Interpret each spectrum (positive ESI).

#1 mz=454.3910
55.0543; 7 C4H7+
56.0583; 3
57.0697; 10 C4H9+
60.0800; 24 C3H10N+
69.0689; 10 C5H9+
71.0847; 5 C5H11+
83.0848; 5 C6H11+
85.0284; 100 C4H5O2+
89.0584; 3
97.0639; 3
97.1005; 4
156.1201; 3
156.1358; 3
165.1617; 3
174.1261; 4
The ion is C27H52NO4+. Likely class: Fatty Acyls. Confidence 1.00. It comes off at 274 s.

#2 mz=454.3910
55.0540; 9 C4H7+
57.0339; 10 C3H5O+
57.0698; 6 C4H9+
59.0732; 5
60.0813; 12 C3H10N+
67.0545; 3
69.0698; 6 C5H9+
71.0853; 3
84.0794; 5
85.0282; 100 C4H5O2+
86.0326; 7
93.0680; 3
The ion is C27H52NO4+. Likely class: Fatty Acyls. Confidence 1.00. It comes off at 282 s.

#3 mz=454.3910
55.0556; 2
57.0343; 2
57.0706; 3 C4H9+
60.0807; 16 C3H10N+
71.0855; 4 C5H11+
85.0282; 69 C4H5O2+
85.1023; 2
86.0314; 3
95.0468; 3
97.1001; 5 C7H13+
109.0992; 5
125.1323; 4 C9H17+
134.0892; 2
144.1010; 3 C7H14NO2+
191.1781; 3 C14H23+
256.1629; 2
293.2828; 2
297.2060; 3
339.2563; 7
343.7065; 2
395.3159; 7 C24H43O4+ (loss of C3H9N)
454.3892; 100 precursor
[M+H]+ of CAR 20:1, C27H51NO4 (rule-based lipid annotation). It comes off at 285 s.

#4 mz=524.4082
57.0696; 6 C4H9+
60.0811; 53 C3H10N+
61.0848; 4
71.0724; 14
75.0427; 3
80.9742; 4
85.0891; 3
86.0965; 100 C5H12N+
87.1006; 4
98.9838; 17 H4O4P+
100.1115; 11 C6H14N+
104.1070; 100 C5H14NO+
105.1102; 7
118.1215; 4
124.9998; 56 C2H6O4P+
126.0016; 3
166.0623; 10 C5H13NO3P+
184.0730; 11
The ion is C27H59NO6P+. Likely class: Glycerophospholipids. Confidence 1.00. It comes off at 306 s.

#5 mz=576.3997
55.0545; 7 C4H7+
56.0494; 6 C3H6N+
57.0343; 4
58.0646; 6 C3H8N+
60.0800; 24 C3H10N+
67.0531; 6 C5H7+
70.0641; 6 C4H8N+
79.0531; 9 C6H7+
86.0963; 100 C5H12N+
87.0989; 4
89.0592; 4
95.0865; 6
98.9825; 5
103.0386; 11 C4H7O3+
104.1074; 89 C5H14NO+
105.1105; 10
124.9994; 51 C2H6O4P+
136.9293; 6
146.9819; 5
166.0633; 3
179.0861; 6
184.0729; 47
Likely formula C30H58NO7P ([M+H]+, ion C30H59NO7P+). Confidence 0.95. It comes off at 311 s.

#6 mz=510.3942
57.0701; 4 C4H9+
60.0807; 15 C3H10N+
69.0688; 4
71.0857; 5 C5H11+
86.0966; 48 C5H12N+
87.0998; 3
89.0595; 10
104.1068; 100 C5H14NO+
105.1101; 9
124.9996; 29 C2H6O4P+
166.0623; 12
184.0725; 39
185.0749; 4
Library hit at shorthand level: LPC O-18:0 | C26H56NO6P | [M+H]+. It comes off at 326 s.

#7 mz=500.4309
57.0344; 13
59.0729; 4
60.0806; 14 C3H10N+
61.0769; 3
68.0572; 5
69.0328; 3
69.0703; 4
81.0712; 3
82.9790; 4
85.0283; 100 C4H5O2+
97.0628; 3
124.9996; 4
144.0998; 4
Lipid: CAR 22:0;O (C29H57NO5, [M+H]+). Only the carbons, unsaturation and extra oxygens of the chain are known. It comes off at 329 s.

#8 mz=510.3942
57.0705; 12 C4H9+
60.0811; 24 C3H10N+
71.0855; 12 C5H11+
86.0963; 34 C5H12N+
87.1007; 4
88.0751; 4
89.0589; 3
104.1063; 100 C5H14NO+
105.1102; 20
124.9999; 12 C2H6O4P+
166.0634; 4
184.0721; 28
185.0761; 3
266.1497; 3
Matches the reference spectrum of LPC O-18:0: C26H56NO6P, ion [M+H]+. (ether lysophosphatidylcholine). It comes off at 337 s.

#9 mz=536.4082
55.0544; 9 C4H7+
57.0696; 3
60.0811; 41 C3H10N+
69.0705; 7 C5H9+
71.0727; 15
71.0842; 7
86.0965; 100 C5H12N+
98.0970; 5 C6H12N+
98.9832; 13 H4O4P+
104.1063; 78 C5H14NO+
105.1098; 4
124.9995; 62 C2H6O4P+
126.0026; 3
166.0627; 9 C5H13NO3P+
184.0728; 10
Likely formula C28H58NO6P ([M+H]+, ion C28H59NO6P+). Likely class: Glycerophospholipids. Confidence 0.90. It comes off at 341 s.
Structure candidates for C28H58NO6P [M+H]+, most likely first: CCCCCCCCCCCCCCCCCCOCC(CP(=O)([O-])OCC[N+](C)(C)C)OC(C)=O 6%; CCCCCCCCCCCCC=CCCCCCOCC(COP(=O)([O-])OCC[N+](C)(C)C)OC 5%; other 89%

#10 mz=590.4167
86.0964; 4 C5H12N+
104.1065; 100 C5H14NO+
105.1102; 4
133.0847; 4
184.0727; 13
185.0750; 3
531.3425; 85 C26H53NaO7P+ (loss of C3H9N)
532.3456; 25
533.3467; 5
590.4142; 61 precursor
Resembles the [M+Na]+ spectrum of LPC O-18:0 (m/z 532.3737); the precursor differs by +C3H6O. Ion C29H62NNaO7P+, neutral C29H62NO7P. The scaffold is a hypothesis. It comes off at 341 s.

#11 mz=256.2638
55.0174; 8 C3H3O+
55.0541; 16 C4H7+
56.0248; 5
57.0331; 16 C3H5O+
57.0698; 100 C4H9+
58.0729; 9
59.0355; 7
68.0570; 7
69.0707; 23
71.0853; 6 C5H11+
72.0438; 40 C3H6NO+
74.0610; 7
79.0536; 9 C6H7+
84.0552; 5
88.0753; 18 C4H10NO+
91.0546; 9
98.9839; 11
100.0738; 7
102.0903; 6 C5H12NO+
108.0883; 9
116.1055; 12
172.0995; 8
Likely formula C16H33NO ([M+H]+, ion C16H34NO+). Confidence 0.90. It comes off at 355 s.
Structure candidates for C16H33NO [M+H]+, most likely first: Palmitamide, CCCCCCCCCCCCCCCC(N)=O 10%; other 90%

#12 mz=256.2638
53.0379; 9 C4H5+
55.0176; 100 C3H3O+
55.0549; 63 C4H7+
57.0706; 8 C4H9+
58.0646; 25 C3H8N+
59.0380; 6
60.0806; 21 C3H10N+
65.0376; 10 C5H5+
71.0725; 7
72.0450; 46 C3H6NO+
76.0174; 28
77.0382; 7
80.9734; 8
98.9838; 24
102.0341; 10
115.0536; 6
Tentative composition C16H34NO+. Confidence 0.79. It comes off at 355 s.

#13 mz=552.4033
57.0700; 6 C4H9+
60.0810; 17 C3H10N+
81.0681; 3
86.0966; 38 C5H12N+
104.1066; 79 C5H14NO+
105.1099; 4
124.9995; 14 C2H6O4P+
166.0629; 9 C5H13NO3P+
184.0729; 100
185.0768; 8
Level 3: LPC 20:0 | C28H58NO7P | [M+H]+. It comes off at 358 s.

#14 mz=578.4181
86.0962; 3
89.0596; 4
104.1064; 53 C5H14NO+
184.0728; 100
185.0771; 4
560.4102; 5
578.4180; 63 precursor
Level 3: LPC 22:1 | C30H60NO7P | [M+H]+. It comes off at 359 s.

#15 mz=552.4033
86.0958; 8 C5H12N+
104.1065; 96 C5H14NO+
105.1110; 8
184.0728; 100
185.0756; 11
270.2775; 3
305.6720; 4
460.3252; 3
473.1966; 4
534.3923; 15 C28H57NO6P+ (loss of H2O)
535.3888; 3
537.5340; 4
552.4016; 90 precursor
[M+H]+ of LPC 20:0, C28H58NO7P (rule-based lipid annotation). It comes off at 361 s.

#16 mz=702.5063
57.0714; 3
71.0859; 3 C5H11+
85.1013; 3 C6H13+
86.0965; 9 C5H12N+
89.0396; 3
104.1063; 6 C5H14NO+
146.9817; 13
168.0787; 2 C5H15NO3P+
184.0730; 47
185.0803; 2
196.0728; 2 C6H15NO4P+
231.1196; 2
384.2594; 3
519.4371; 7 C33H59O4+
520.4421; 3
638.3625; 2
643.4297; 43 C35H64O8P+ (loss of C3H9N)
644.4334; 18
645.4341; 3
658.4803; 2
669.4798; 1
702.5061; 100 precursor
[M+H]+ of PC 30:2, C38H72NO8P. Confidence 0.93. It comes off at 389 s.

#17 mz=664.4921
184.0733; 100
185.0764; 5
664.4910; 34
phosphatidylcholine; PC 27:0; C35H70NO8P; [M+H]+. It comes off at 395 s.

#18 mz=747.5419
60.0808; 3
84.0191; 3
86.0963; 42 C5H12N+
146.9817; 28 C2H5NaO4P+
184.0728; 98
185.0754; 6
320.2544; 4 C18H35NNaO2+
564.4755; 100
565.4781; 37
566.4821; 7
688.4670; 5 C38H68NNaO6P+ (loss of C3H9N)
689.4723; 4
The ion is C41H77N2NaO6P+. Confidence 0.99. It comes off at 548 s.

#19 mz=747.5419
86.0962; 7 C5H12N+
146.9814; 2
184.0730; 69
564.4744; 22
565.4777; 9
566.4828; 2
688.4679; 31 C38H68NNaO6P+ (loss of C3H9N)
689.4717; 18 C38H69NNaO6P+•
690.4729; 5
747.5409; 100 precursor
The ion is C41H77N2NaO6P+. Confidence 0.96. It comes off at 555 s.

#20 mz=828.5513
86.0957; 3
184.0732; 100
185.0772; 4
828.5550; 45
[M+H]+ of PC 40:9, C48H78NO8P (rule-based lipid annotation). Only the total of carbons and double bonds is known. It comes off at 557 s.

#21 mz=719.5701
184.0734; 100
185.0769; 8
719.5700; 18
Likely formula C39H79N2O7P ([M+H]+, ion C39H80N2O7P+). Confidence 0.91. It comes off at 560 s.

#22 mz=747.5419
71.0720; 3
86.0968; 10 C5H12N+
184.0731; 83
185.0765; 4
564.4759; 18
565.4741; 4
688.4671; 33 C38H68NNaO6P+ (loss of C3H9N)
689.4712; 15
690.4705; 6
692.4275; 3
747.5403; 100 precursor
The ion is C41H77N2NaO6P+. Confidence 0.96. It comes off at 564 s.

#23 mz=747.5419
86.0965; 26 C5H12N+
104.1068; 5 C5H14NO+
146.9818; 30 C2H5NaO4P+
159.1159; 4
184.0731; 100
564.4754; 57
565.4781; 28
566.4817; 8
567.4376; 4
688.4682; 5 C38H68NNaO6P+ (loss of C3H9N)
689.4723; 4
The ion is C41H77N2NaO6P+. Confidence 0.99. It comes off at 564 s.

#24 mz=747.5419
67.0544; 3
86.0968; 7 C5H12N+
104.1052; 5
115.0737; 3
133.0993; 3
146.9807; 4 C2H5NaO4P+
184.0728; 83
413.2706; 2
564.4730; 25
565.4793; 11
566.4817; 3
570.5026; 3
587.5381; 2
609.4836; 8
688.4685; 36 C38H68NNaO6P+ (loss of C3H9N)
689.4748; 17
690.4733; 4
691.4360; 4
747.5413; 100 precursor
The ion is C41H77N2NaO6P+. Confidence 0.96. It comes off at 565 s.

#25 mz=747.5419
57.0697; 3
86.0963; 20 C5H12N+
146.9819; 31 C2H5NaO4P+
184.0730; 100
564.4748; 39
565.4785; 22
566.4837; 5
The ion is C41H77N2NaO6P+. Confidence 0.96. It comes off at 565 s.

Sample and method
Source: Tunicata
Mass spectrometer: 6545 Q-TOF LC/MS
Preparation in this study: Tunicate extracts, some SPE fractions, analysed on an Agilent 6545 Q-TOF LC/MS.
Material: tunicate
Method: Agilent 6545 Q-TOF LC/MS
Dataset: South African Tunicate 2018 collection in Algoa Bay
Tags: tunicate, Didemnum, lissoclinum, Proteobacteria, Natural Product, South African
